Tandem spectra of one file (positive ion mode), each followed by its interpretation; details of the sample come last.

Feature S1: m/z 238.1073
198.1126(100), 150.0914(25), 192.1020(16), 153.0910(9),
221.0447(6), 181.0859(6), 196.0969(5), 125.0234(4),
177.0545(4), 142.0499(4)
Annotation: Likely formula C12H15NO4 ([M+H]+, ion C12H16NO4+). Confidence 0.98. RT 106 s.
Fragment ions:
  m/z 125.0234 C6H5O3+ loss of C6H11NO
  m/z 150.0914 C9H12NO+ loss of C3H4O3
  m/z 153.0910 C9H13O2+ loss of C3H3NO2
  m/z 177.0545 C10H9O3+ loss of C2H7NO
  m/z 181.0859 C10H13O3+ loss of C2H3NO
  m/z 192.1020 C11H14NO2+ loss of CH2O2
  m/z 196.0969 C10H14NO3+ loss of C2H2O

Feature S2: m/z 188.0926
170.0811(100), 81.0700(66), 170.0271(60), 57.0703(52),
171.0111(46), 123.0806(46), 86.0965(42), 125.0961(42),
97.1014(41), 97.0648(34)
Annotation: Ion formula C8H14NO4+; adduct and structure open. Confidence 0.93. RT 108 s.
Fragment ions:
  m/z 57.0703 C4H9+ loss of C4H5NO4
  m/z 81.0700 C6H9+ loss of C2H5NO4
  m/z 86.0965 C5H12N+ loss of C3H2O4
  m/z 97.0648 C6H9O+ loss of C2H5NO3
  m/z 97.1014 C7H13+ loss of CHNO4
  m/z 170.0811 C8H12NO3+ loss of H2O

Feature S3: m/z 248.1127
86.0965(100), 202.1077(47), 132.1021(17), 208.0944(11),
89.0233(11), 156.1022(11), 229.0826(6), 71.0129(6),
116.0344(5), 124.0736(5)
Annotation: Likely formula C10H17NO6 ([M+H]+, ion C10H18NO6+). Confidence 0.98. RT 110 s.
Fragment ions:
  m/z 71.0129 C3H3O2+ loss of C7H15NO4
  m/z 86.0965 C5H12N+ loss of C5H6O6
  m/z 89.0233 C3H5O3+ loss of C7H13NO3
  m/z 116.0344 C4H6NO3+ loss of C6H12O3
  m/z 132.1021 C6H14NO2+ loss of C4H4O4
  m/z 156.1022 C8H14NO2+ loss of C2H4O4
  m/z 202.1077 C9H16NO4+ loss of CH2O2

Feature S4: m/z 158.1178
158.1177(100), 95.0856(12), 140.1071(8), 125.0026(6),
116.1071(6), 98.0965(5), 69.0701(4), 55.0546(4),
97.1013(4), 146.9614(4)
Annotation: Ion formula C8H16NO2+; adduct and structure open. Confidence 0.92. RT 111 s.
Fragment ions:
  m/z 55.0546 C4H7+ loss of C4H9NO2
  m/z 69.0701 C5H9+ loss of C3H7NO2
  m/z 95.0856 C7H11+ loss of CH5NO2
  m/z 97.1013 C7H13+ loss of CH3NO2
  m/z 98.0965 C6H12N+ loss of C2H4O2
  m/z 116.1071 C6H14NO+ loss of C2H2O
  m/z 140.1071 C8H14NO+ loss of H2O
  m/z 158.1177 precursor

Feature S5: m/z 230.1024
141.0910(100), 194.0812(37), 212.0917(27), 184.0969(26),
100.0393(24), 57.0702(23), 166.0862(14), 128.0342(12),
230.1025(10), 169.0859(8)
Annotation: Likely formula C10H15NO5 ([M+H]+, ion C10H16NO5+). Confidence 0.82. RT 114 s.
Fragment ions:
  m/z 57.0702 C4H9+ loss of C6H7NO5
  m/z 100.0393 C4H6NO2+ loss of C6H10O3
  m/z 128.0342 C5H6NO3+ loss of C5H10O2
  m/z 141.0910 C8H13O2+ loss of C2H3NO3
  m/z 166.0862 C9H12NO2+ loss of CH2O2 + H2O
  m/z 169.0859 C9H13O3+ loss of CH3NO2
  m/z 184.0969 C9H14NO3+ loss of CH2O2
  m/z 194.0812 C10H12NO3+ loss of 2 H2O
  m/z 212.0917 C10H14NO4+ loss of H2O
  m/z 230.1025 precursor

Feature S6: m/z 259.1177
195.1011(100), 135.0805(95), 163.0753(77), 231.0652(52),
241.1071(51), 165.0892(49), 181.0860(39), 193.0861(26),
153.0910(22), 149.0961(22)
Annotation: Likely formula C12H18O6 ([M+H]+, ion C12H19O6+). Confidence 0.95. RT 115 s.
Fragment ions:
  m/z 135.0805 C9H11O+ loss of C3H8O5
  m/z 149.0961 C10H13O+ loss of C2H6O5
  m/z 153.0910 C9H13O2+ loss of C3H6O4
  m/z 163.0753 C10H11O2+ loss of C2H8O4
  m/z 181.0860 C10H13O3+ loss of C2H6O3
  m/z 193.0861 C11H13O3+ loss of CH6O3
  m/z 195.1011 C11H15O3+ loss of CH2O2 + H2O
  m/z 241.1071 C12H17O5+ loss of H2O

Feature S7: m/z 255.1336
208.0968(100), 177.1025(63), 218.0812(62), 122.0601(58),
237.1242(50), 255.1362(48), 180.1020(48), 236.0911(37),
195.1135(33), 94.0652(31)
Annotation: Tentative composition C12H19N2O4+. Confidence 0.59. RT 116 s.
Fragment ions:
  m/z 94.0652 C6H8N+ loss of C6H11NO4
  m/z 122.0601 C7H8NO+ loss of C5H11NO3
  m/z 177.1025 C10H13N2O+ loss of C2H6O3
  m/z 180.1020 C10H14NO2+ loss of C2H5NO2
  m/z 195.1135 C10H15N2O2+ loss of C2H4O2
  m/z 208.0968 C11H14NO3+ loss of CH5NO
  m/z 237.1242 C12H17N2O3+ loss of H2O
  m/z 255.1362 precursor

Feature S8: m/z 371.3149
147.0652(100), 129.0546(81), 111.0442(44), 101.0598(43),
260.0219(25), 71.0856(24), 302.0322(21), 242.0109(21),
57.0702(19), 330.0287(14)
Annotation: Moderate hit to Di(2-ethylhexyl) adipate, O(CC(CC)CCCC)C(=O)CCCCC(=O)OCC(CC)CCCC; C22H42O4 as [M+H]+. The formula is firmer than the structure. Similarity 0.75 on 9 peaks. RT 119 s.
Fragment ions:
  m/z 57.0702 C4H9+
  m/z 71.0856 C5H11+
  m/z 101.0598 C5H9O2+
  m/z 111.0442 C6H7O2+
  m/z 129.0546 C6H9O3+
  m/z 147.0652 C6H11O4+

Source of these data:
Species: Alternaria
Instrument: Q Exactive
Study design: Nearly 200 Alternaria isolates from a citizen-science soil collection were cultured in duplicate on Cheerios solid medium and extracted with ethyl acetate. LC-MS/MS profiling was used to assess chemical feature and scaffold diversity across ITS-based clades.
Extract: ethyl acetate
Method: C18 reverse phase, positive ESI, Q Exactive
Time: 3 weeks
Material: fungal culture extract
Title: Chemical and Genetic Fungal Diversity
Repository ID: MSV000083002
